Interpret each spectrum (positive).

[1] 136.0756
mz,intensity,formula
59.0229,18,
71.0294,25,
91.0543,198,C7H7+ (CH3NO lost)
93.0699,104,C7H9+ (HNCO lost)
94.0650,45,C6H8N+ (C2H2O lost)
95.0489,47,C6H7O+ (C2H3N lost)
105.9891,19,
108.0809,38,C7H10N+ (CO lost)
126.9558,22,
136.0755,999,C8H10NO+ (precursor)
What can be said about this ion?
The ion is C8H10NO+. Observed at 171 s.

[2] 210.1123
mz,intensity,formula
84.9597,79,
86.0964,23,
95.0855,76,C7H11+
96.0810,27,
116.9657,43,
123.0805,82,C8H11O+ (C3H5NO2 lost)
124.0757,999,C7H10NO+ (C4H6O2 lost)
125.0788,26,
137.0964,23,
140.1067,54,C8H14NO+ (C3H2O2 lost)
144.9609,106,
164.1070,227,C10H14NO+ (CH2O2 lost)
165.0909,99,C10H13O2+ (CH3NO lost)
167.0950,46,
168.1014,27,
186.9645,44,
192.1016,146,C11H14NO2+ (H2O lost)
210.1121,373,C11H16NO3+ (precursor)
What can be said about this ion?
Ion C11H16NO3+, likely [M+H]+ of C11H15NO3; structure open. Observed at 176 s.

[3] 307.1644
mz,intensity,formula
124.0757,37,
126.0913,39,
136.0757,117,C8H10NO+
138.0913,311,C8H12NO+
152.0707,177,C8H10NO2+
164.0706,999,C9H10NO2+
165.0739,44,
170.0810,48,C8H12NO3+
182.0811,265,C9H12NO3+
289.1538,27,
307.1653,32,C16H23N2O4+ (precursor)
Best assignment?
The ion is C16H23N2O4+. Observed at 183 s.

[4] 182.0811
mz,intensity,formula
72.9373,34,
113.9636,315,
131.9742,133,
136.0757,860,C8H10NO+ (CH2O2 lost)
137.0792,34,
140.0699,24,
141.9585,60,
159.9691,64,
164.0706,999,C9H10NO2+ (H2O lost)
165.0742,51,
What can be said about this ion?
Ion C9H12NO3+, likely [M+H]+ of C9H11NO3; structure open. Observed at 187 s.

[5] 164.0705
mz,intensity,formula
69.0338,22,
80.9451,35,
100.0243,26,
116.9661,84,
136.0757,999,C8H10NO+ (CO lost)
137.0793,50,
139.9821,176,
140.0297,39,
140.0705,26,
140.9818,28,
141.9783,32,
164.0705,252,C9H10NO2+ (precursor)
Best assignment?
The ion is C9H10NO2+. This ion alone may not settle the call. Observed at 188 s.

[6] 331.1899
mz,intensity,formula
81.0700,104,
105.0698,250,C8H9+
107.0853,162,C8H11+
119.0853,123,C9H11+
133.1011,107,C10H13+
145.1013,116,C11H13+
147.1173,205,C11H15+
149.0592,205,
169.1009,104,C13H13+
175.1116,175,
211.0840,128,
225.1633,148,C17H21+
249.1631,378,C19H21+ (CH6O4 lost)
267.1738,486,C19H23O+ (CH2O2 + H2O lost)
271.1688,206,
285.1833,148,
295.1693,309,C20H23O2+ (2 H2O lost)
313.1790,999,C20H25O3+ (H2O lost)
What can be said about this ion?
Level 3: related to the [M+H]+ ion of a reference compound, C=CC1(C)CC(O)C2(CCC3C(C)(C(=O)O)CCCC3(C)C2=O)C1, with -H4 (-4.0313 Da). So [M+H]+ of C20H26O4. The scaffold is a hypothesis. Observed at 188 s.

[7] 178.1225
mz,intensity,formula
58.0656,181,C3H8N+
88.0213,68,
88.9681,14,
91.0543,146,C7H7+ (C4H9NO lost)
113.9635,12,
119.0491,454,C8H7O+ (C3H9N lost)
120.0527,17,
128.9504,75,
131.9745,20,
133.1012,21,C10H13+ (CH3NO lost)
137.9641,15,
141.9589,14,
145.0512,39,
146.9611,42,
149.9847,19,
155.9744,78,
161.0960,10,
178.1226,999,C11H16NO+ (precursor)
What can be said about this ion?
The ion is C11H16NO+. Observed at 193 s.
Chance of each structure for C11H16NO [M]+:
- (2-formylphenyl)methyl-trimethylazanium, C[N+](C)(C)Cc1ccccc1C=O 0.28
- trimethyl(phenacyl)azanium, C[N+](C)(C)CC(=O)c1ccccc1 0.17
- (3-formylphenyl)methyl-trimethylazanium, C[N+](C)(C)Cc1cccc(C=O)c1 0.11
- (4-formylphenyl)methyl-trimethylazanium, C[N+](C)(C)Cc1ccc(C=O)cc1 0.07
- something else 0.37

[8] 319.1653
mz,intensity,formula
124.0759,141,C7H10NO+
148.0756,999,C9H10NO+
159.1170,97,C12H15+
161.1325,109,C12H17+
166.0863,783,C9H12NO2+
194.0814,800,C10H12NO3+
194.1174,99,C11H16NO2+
195.1207,95,
196.0974,141,C10H14NO3+
245.1280,291,C14H17N2O2+ (C3H6O2 lost)
255.1130,624,C15H15N2O2+ (C2H8O2 lost)
256.0962,255,C15H14NO3+ (C2H9NO lost)
273.1588,251,C16H21N2O2+ (CH2O2 lost)
287.1385,655,C16H19N2O3+ (CH4O lost)
301.1176,253,
301.1540,344,C17H21N2O3+ (H2O lost)
302.1008,146,
319.1608,263,
What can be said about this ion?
Ion C17H23N2O4+, likely [M+H]+ of C17H22N2O4; structure open. Observed at 197 s.

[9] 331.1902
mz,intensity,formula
95.0857,99,C7H11+
133.1010,82,C10H13+
143.0855,124,C11H11+
145.1010,81,C11H13+
149.0600,80,C9H9O2+
157.1011,60,C12H13+
161.0958,124,C11H13O+
173.0962,431,C12H13O+
187.1118,91,C13H15O+
197.0963,96,C14H13O+
199.1116,78,C14H15O+
211.1115,195,C15H15O+
225.1276,83,C16H17O+
249.1634,68,C19H21+ (CH6O4 lost)
267.1741,999,C19H23O+ (CH2O2 + H2O lost)
268.1787,126,
285.1844,69,C19H25O2+ (CH2O2 lost)
313.1797,60,C20H25O3+ (H2O lost)
Best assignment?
Ion C20H27O4+, likely [M+H]+ of C20H26O4; structure open. Observed at 199 s.

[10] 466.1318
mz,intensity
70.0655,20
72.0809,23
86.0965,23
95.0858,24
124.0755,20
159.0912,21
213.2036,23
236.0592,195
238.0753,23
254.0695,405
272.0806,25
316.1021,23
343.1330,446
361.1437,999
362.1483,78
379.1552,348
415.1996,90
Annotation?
No confident match or formula. Observed at 200 s.

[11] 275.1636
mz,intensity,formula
81.0699,24,C6H9+
83.0492,32,C5H7O+
84.9597,24,
95.0854,33,C7H11+
97.0648,90,C6H9O+
107.0493,65,C7H7O+
109.1012,37,C8H13+
147.0805,186,C10H11O+
147.1167,69,C11H15+
159.0803,67,C11H11O+
171.1167,118,C13H15+
173.0963,86,C12H13O+
210.9504,102,
211.1479,102,C16H19+ (CH2O2 + H2O lost)
217.1232,24,C14H17O2+ (C3H6O lost)
228.9621,24,
229.1588,277,C16H21O+ (CH2O2 lost)
275.1642,999,C17H23O3+ (precursor)
Best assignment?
The ion is C17H23O3+. Observed at 202 s.

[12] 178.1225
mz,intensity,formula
55.9349,14,
57.0338,12,
58.0656,199,C3H8N+
88.0216,71,
88.9682,15,
91.0542,128,C7H7+ (C4H9NO lost)
115.0226,11,
119.0492,465,C8H7O+ (C3H9N lost)
128.9506,57,
131.9744,45,
133.1012,11,
136.0751,11,
146.9610,49,
153.9552,14,
155.9748,89,
161.0595,14,
173.0124,16,
178.1227,999,C11H16NO+ (precursor)
Identity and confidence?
The ion is C11H16NO+. Observed at 204 s.
Chance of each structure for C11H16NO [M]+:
- (2-formylphenyl)methyl-trimethylazanium, C[N+](C)(C)Cc1ccccc1C=O 0.28
- trimethyl(phenacyl)azanium, C[N+](C)(C)CC(=O)c1ccccc1 0.17
- (3-formylphenyl)methyl-trimethylazanium, C[N+](C)(C)Cc1cccc(C=O)c1 0.11
- (4-formylphenyl)methyl-trimethylazanium, C[N+](C)(C)Cc1ccc(C=O)cc1 0.07
- something else 0.37

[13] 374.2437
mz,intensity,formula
81.0700,22,
110.0713,231,C5H8N3+
148.0520,59,
149.0595,27,
156.0769,805,C6H10N3O2+
157.0805,25,
159.1163,21,
203.1423,30,
207.0285,62,
219.1746,999,C15H23O+
220.1773,71,
232.0948,68,
344.0843,31,
Identity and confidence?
Ion C21H32N3O3+, likely [M+H]+ of C21H31N3O3; structure open. Observed at 208 s.
Chance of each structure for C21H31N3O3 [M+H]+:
- CC(C)(C)c1cc(CNC(Cc2cnc[nH]2)C(=O)O)cc(C(C)(C)C)c1O (in silico) 0.20
- something else 0.80

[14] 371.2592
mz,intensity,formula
95.0856,199,C7H11+
123.0805,177,C8H11O+
129.0700,182,C10H9+
145.1014,173,C11H13+
159.1170,158,C12H15+
169.1014,150,C13H13+
209.1327,207,C16H17+
211.1482,999,C16H19+
229.1588,203,C16H21O+
252.1869,439,C19H24+•
253.1587,304,C18H21O+
253.1951,259,C19H25+
270.1976,343,C19H26O+•
271.1694,212,C18H23O2+
271.2050,185,C19H27O+
335.2365,517,C24H31O+ (2 H2O lost)
353.2477,687,C24H33O2+ (H2O lost)
371.2582,443,C24H35O3+ (precursor)
What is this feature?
The ion is C24H35O3+. Observed at 209 s.

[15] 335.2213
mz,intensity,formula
81.0700,173,C6H9+
93.0701,138,C7H9+
105.0699,125,C8H9+
107.0856,186,C8H11+
121.1012,146,C9H13+
133.1013,164,C10H13+
135.1172,163,C10H15+
145.1014,313,C11H13+
147.1166,182,C11H15+
159.1170,301,C12H15+
171.1170,109,C13H15+
173.1329,160,C13H17+
253.1950,658,C19H25+ (CH6O4 lost)
271.2055,260,C19H27O+ (CH2O2 + H2O lost)
281.1896,276,C20H25O+ (3 H2O lost)
299.2001,999,C20H27O2+ (2 H2O lost)
300.2041,120,
317.2106,327,C20H29O3+ (H2O lost)
What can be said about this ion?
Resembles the [M+H]+ spectrum of 12-Ketolithocholic acid (CC(CCC(=O)O)C1CCC2C3CCC4CC(O)CCC4(C)C3CC(=O)C12C, m/z 391.2843); the precursor differs by -C4H8. Ion C20H31O4+, neutral C20H30O4. Treat the relationship as a lead only. Observed at 212 s.

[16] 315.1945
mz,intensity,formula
81.0700,286,C6H9+
95.0856,180,C7H11+
107.0854,258,C8H11+
121.1013,188,C9H13+
131.0857,206,C10H11+
133.1014,324,C10H13+
147.0806,170,C10H11O+
149.0598,784,C9H9O2+
156.0766,184,
157.1015,172,C12H13+
159.1169,256,C12H15+
195.1173,185,C15H15+
215.1797,330,C16H23+
223.1161,251,
251.1792,711,C19H23+ (CH2O2 + H2O lost)
269.1898,456,C19H25O+ (CH2O2 lost)
297.1842,397,C20H25O2+ (H2O lost)
315.1959,999,C20H27O3+ (precursor)
What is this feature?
The ion is C20H27O3+. Observed at 220 s.

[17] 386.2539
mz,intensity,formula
95.0853,80,C7H11+
107.0490,153,C7H7O+
107.0855,999,C8H11+
109.1012,121,C8H13+
121.1010,154,C9H13+
147.0804,343,C10H11O+
167.1067,165,C10H15O2+
199.1483,152,C15H19+
229.1587,244,
251.1793,136,C19H23+
269.1898,364,C19H25O+
275.1636,401,C17H23O3+
287.1999,133,C19H27O2+ (CH9NO4 lost)
293.1733,127,C17H25O4+ (C3H11NO2 lost)
297.1836,86,C20H25O2+ (H11NO4 lost)
315.1952,814,C20H27O3+ (H9NO3 lost)
333.2054,334,C20H29O4+ (2 H2O + NH3 lost)
369.2418,86,
Which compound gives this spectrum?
Ion C20H36NO6+, likely [M+NH4]+ of C20H32O6; structure open. Observed at 223 s.

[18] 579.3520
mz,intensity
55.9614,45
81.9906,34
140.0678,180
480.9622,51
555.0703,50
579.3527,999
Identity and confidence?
No confident match or formula. Observed at 224 s.

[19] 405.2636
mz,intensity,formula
81.0700,187,C6H9+
95.0855,269,C7H11+
107.0852,194,C8H11+
119.0855,212,C9H11+
145.1010,204,C11H13+
159.1167,273,C12H15+
195.1163,184,C15H15+
197.1320,196,C15H17+
199.1483,267,C15H19+
209.1327,220,C16H17+
211.1479,273,C16H19+
243.1379,202,C16H19O2+
251.1794,189,
323.2378,163,C23H31O+ (CH6O4 lost)
333.2204,210,C24H29O+ (H8O4 lost)
351.2319,999,C24H31O2+ (3 H2O lost)
369.2419,809,C24H33O3+ (2 H2O lost)
387.2531,414,C24H35O4+ (H2O lost)
Which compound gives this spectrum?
Ion C24H37O5+, likely [M+H]+ of C24H36O5; structure open. Observed at 225 s.
Chance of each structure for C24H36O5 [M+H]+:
- 12alpha-hydroxy-3,7-diketocholanic acid, CC(CCC(=O)O)C1CCC2C3C(=O)CC4CC(=O)CCC4(C)C3CC(O)C12C 0.15
- 3alpha,12alpha-Dihydroxy-6-oxo-5beta-chol-7-en-24-oic Acid, CC(CCC(=O)O)C1CCC2C3=CC(=O)C4CC(O)CCC4(C)C3CC(O)C21C 0.09
- 6,7-diketolithocholic acid, CC(CCC(=O)O)C1CCC2C3C(=O)C(=O)C4CC(O)CCC4(C)C3CCC12C 0.04
- 3alpha-Hydroxy-1,7-dioxo-5beta-cholan-24-oic Acid, CC(CCC(=O)O)C1CCC2C3C(=O)CC4CC(O)CC(=O)C4(C)C3CCC12C 0.04
- 2beta,3beta-Dihydroxy-6-oxo-5alpha-chol-7-en-24-oic acid, CC(CCC(=O)O)C1CCC2C3=CC(=O)C4CC(O)C(O)CC4(C)C3CCC21C 0.03
- something else 0.65

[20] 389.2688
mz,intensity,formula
81.0700,223,C6H9+
93.0697,164,C7H9+
95.0854,267,C7H11+
107.0855,228,C8H11+
119.0854,190,C9H11+
133.1011,184,C10H13+
145.1010,191,C11H13+
147.1169,152,C11H15+
157.1010,166,C12H13+
159.1169,228,C12H15+
167.1064,279,C10H15O2+
197.1321,179,C15H17+
211.1478,270,C16H19+
335.2361,329,C24H31O+ (3 H2O lost)
353.2475,999,C24H33O2+ (2 H2O lost)
354.2513,178,
371.2582,753,C24H35O3+ (H2O lost)
389.2733,251,
What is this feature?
The ion is C24H37O4+. Observed at 227 s.

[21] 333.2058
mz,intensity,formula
107.0856,204,C8H11+
119.0855,233,C9H11+
121.1013,267,C9H13+
123.0800,165,C8H11O+
133.1010,185,C10H13+
145.1013,186,C11H13+
147.0805,251,C10H11O+
147.1168,392,C11H15+
159.1170,203,C12H15+
175.1118,206,C12H15O+
209.1046,300,
210.1128,170,
251.1793,370,C19H23+ (CH6O4 lost)
269.1896,708,C19H25O+ (CH2O2 + H2O lost)
287.2006,272,C19H27O2+ (CH2O2 lost)
297.1852,165,C20H25O2+ (2 H2O lost)
315.1952,999,C20H27O3+ (H2O lost)
333.2075,541,C20H29O4+ (precursor)
Annotation?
The ion is C20H29O4+. Observed at 227 s.

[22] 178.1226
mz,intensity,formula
58.0656,151,C3H8N+
59.0733,10,
88.0216,45,
91.0543,127,C7H7+ (C4H9NO lost)
119.0492,495,C8H7O+ (C3H9N lost)
128.9504,24,
131.9748,16,
137.9655,12,
141.9593,15,
146.9614,19,
155.9748,75,
161.0594,12,
174.1904,11,
178.1227,999,C11H16NO+ (precursor)
Best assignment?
The ion is C11H16NO+. Observed at 227 s.
Chance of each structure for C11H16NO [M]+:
- (3-formylphenyl)methyl-trimethylazanium, C[N+](C)(C)Cc1cccc(C=O)c1 0.34
- (2-formylphenyl)methyl-trimethylazanium, C[N+](C)(C)Cc1ccccc1C=O 0.27
- trimethyl(phenacyl)azanium, C[N+](C)(C)CC(=O)c1ccccc1 0.16
- (4-formylphenyl)methyl-trimethylazanium, C[N+](C)(C)Cc1ccc(C=O)cc1 0.04
- something else 0.19

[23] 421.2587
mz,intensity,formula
93.0701,116,C7H9+
95.0856,133,C7H11+
98.0337,99,
105.0699,134,C8H9+
107.0853,120,C8H11+
119.0852,103,C9H11+
157.1010,101,C12H13+
197.1321,119,C15H17+
209.1328,215,C16H17+
253.1774,102,
321.2202,121,C23H29O+
339.2309,262,C23H31O2+ (CH6O4 lost)
349.2173,581,C24H29O2+ (H8O4 lost)
367.2268,852,C24H31O3+ (3 H2O lost)
385.2366,999,C24H33O4+ (2 H2O lost)
386.2410,282,
403.2479,452,C24H35O5+ (H2O lost)
421.2632,391,C24H37O6+ (precursor)
Identity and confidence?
The ion is C24H37O6+. Likely class: Steroids and steroid derivatives. Observed at 228 s.

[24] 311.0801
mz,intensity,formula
67.0545,28,
71.0858,49,
81.0699,52,
83.0856,26,
92.0494,141,C6H6N+
95.0852,25,
108.0444,373,C6H6NO+
139.1116,24,
155.0691,49,
156.0115,685,C6H6NO2S+
156.0769,695,C6H10N3O2+
173.0584,30,
218.0235,100,C6H8N3O4S+ (C6H7N lost)
230.0805,28,
245.1032,171,C12H13N4O2+ (H2O2S lost)
275.2006,74,
293.2109,57,
311.0804,999,C12H15N4O4S+ (precursor)
Identity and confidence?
Putatively Sulfadimethoxine (C12H14N4O4S, [M+H]+): COc1cc(NS(=O)(=O)c2ccc(N)cc2)nc(OC)n1 Could also be Sulfadoxine (COc1ncnc(NS(=O)(=O)c2ccc(N)cc2)c1OC). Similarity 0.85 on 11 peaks. Observed at 228 s.

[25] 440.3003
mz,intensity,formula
121.1012,60,C9H13+
145.0283,237,C9H5O2+
145.1011,56,C11H13+
177.0546,999,C10H9O3+
209.1324,69,C16H17+
223.1480,72,C17H19+
265.1544,232,
305.2249,100,C23H29+
315.2109,128,
323.2374,154,C23H31O+
333.2210,271,
341.2463,95,C23H33O2+ (CH9NO4 lost)
351.2317,735,C24H31O2+ (H11NO4 lost)
352.2353,134,
369.2423,538,C24H33O3+ (H9NO3 lost)
387.2534,372,C24H35O4+ (2 H2O + NH3 lost)
405.2638,241,C24H37O5+ (H2O + NH3 lost)
423.2722,66,C24H39O6+ (NH3 lost)
Best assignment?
Ion C24H42NO6+, likely [M+NH4]+ of C24H38O6; structure open. Likely class: Steroids and steroid derivatives. Observed at 230 s.
Chance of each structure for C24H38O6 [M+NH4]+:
- CC(CCC(=O)O)C1CCC2C3C(O)CC4CC(O)CCC4(C)C3C(O)C(=O)C12C 0.05
- CC(CCC(=O)O)C1CCC2C3C(=O)C(O)C4CC(O)CCC4(C)C3CC(O)C12C 0.05
- something else 0.90

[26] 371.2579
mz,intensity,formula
81.0699,159,C6H9+
93.0698,132,C7H9+
95.0854,220,C7H11+
107.0854,131,C8H11+
133.1010,130,C10H13+
145.1011,171,C11H13+
147.1167,101,C11H15+
157.1012,245,C12H13+
159.1166,193,C12H15+
171.1168,106,C13H15+
185.1325,112,C14H17+
197.1320,121,C15H17+
211.1487,185,C16H19+
225.1641,107,C17H21+
335.2362,303,C24H31O+ (2 H2O lost)
353.2478,999,C24H33O2+ (H2O lost)
354.2507,147,
371.2582,905,C24H35O3+ (precursor)
Which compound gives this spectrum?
The ion is C24H35O3+. Observed at 235 s.

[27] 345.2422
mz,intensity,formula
81.0701,95,C6H9+
83.0856,109,C6H11+
95.0855,76,C7H11+
105.0701,70,C8H9+
126.0912,89,
133.1012,89,C10H13+
145.1013,83,C11H13+
147.1168,63,C11H15+
159.1168,217,C12H15+
161.1324,82,C12H17+
173.1327,69,C13H17+
253.1948,999,C19H25+ (C3H8O3 lost)
254.1994,176,
271.2048,179,C19H27O+ (C3H6O2 lost)
309.2200,72,C22H29O+ (2 H2O lost)
327.2313,446,C22H31O2+ (H2O lost)
328.2363,67,
345.2427,87,C22H33O3+ (precursor)
Which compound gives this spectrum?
The ion is C22H33O3+. Observed at 235 s.

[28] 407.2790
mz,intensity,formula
95.0855,284,C7H11+
105.0699,210,C8H9+
107.0855,305,C8H11+
119.0856,263,C9H11+
121.1013,229,C9H13+
131.0855,245,C10H11+
133.1009,301,C10H13+
135.1171,196,C10H15+
145.1010,234,C11H13+
147.1168,201,C11H15+
157.1011,208,C12H13+
159.1165,345,C12H15+
173.1322,205,C13H17+
335.2361,239,C24H31O+ (H8O4 lost)
353.2474,999,C24H33O2+ (3 H2O lost)
354.2516,196,
371.2575,911,C24H35O3+ (2 H2O lost)
389.2698,384,C24H37O4+ (H2O lost)
What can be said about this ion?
Ion C24H39O5+, likely [M+H]+ of C24H38O5; structure open. Likely class: Steroids and steroid derivatives. Observed at 236 s.

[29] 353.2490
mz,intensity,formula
81.0699,97,C6H9+
95.0854,141,C7H11+
105.0700,104,C8H9+
107.0854,95,C8H11+
119.0856,93,C9H11+
131.0856,98,C10H11+
143.0851,89,C11H11+
145.1013,133,C11H13+
157.1010,262,C12H13+
159.1167,160,C12H15+
197.1319,109,C15H17+
210.0579,115,
211.1487,138,C16H19+
225.1631,120,C17H21+
235.1482,95,C18H19+
271.1694,124,C18H23O2+ (C6H10 lost)
335.2370,117,C24H31O+ (H2O lost)
353.2479,999,C24H33O2+ (precursor)
What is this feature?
The ion is C24H33O2+. Possibly formed in the source. Observed at 237 s.

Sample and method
Sample origin: Mus musculus
Mass spectrometer: Q Exactive
Preparation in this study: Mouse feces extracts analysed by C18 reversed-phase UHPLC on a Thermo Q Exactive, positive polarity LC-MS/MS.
Sample metadata: medium: low-fat diet; genotype: wild type; material: feces
Study: SEED - Fpr1
Keywords: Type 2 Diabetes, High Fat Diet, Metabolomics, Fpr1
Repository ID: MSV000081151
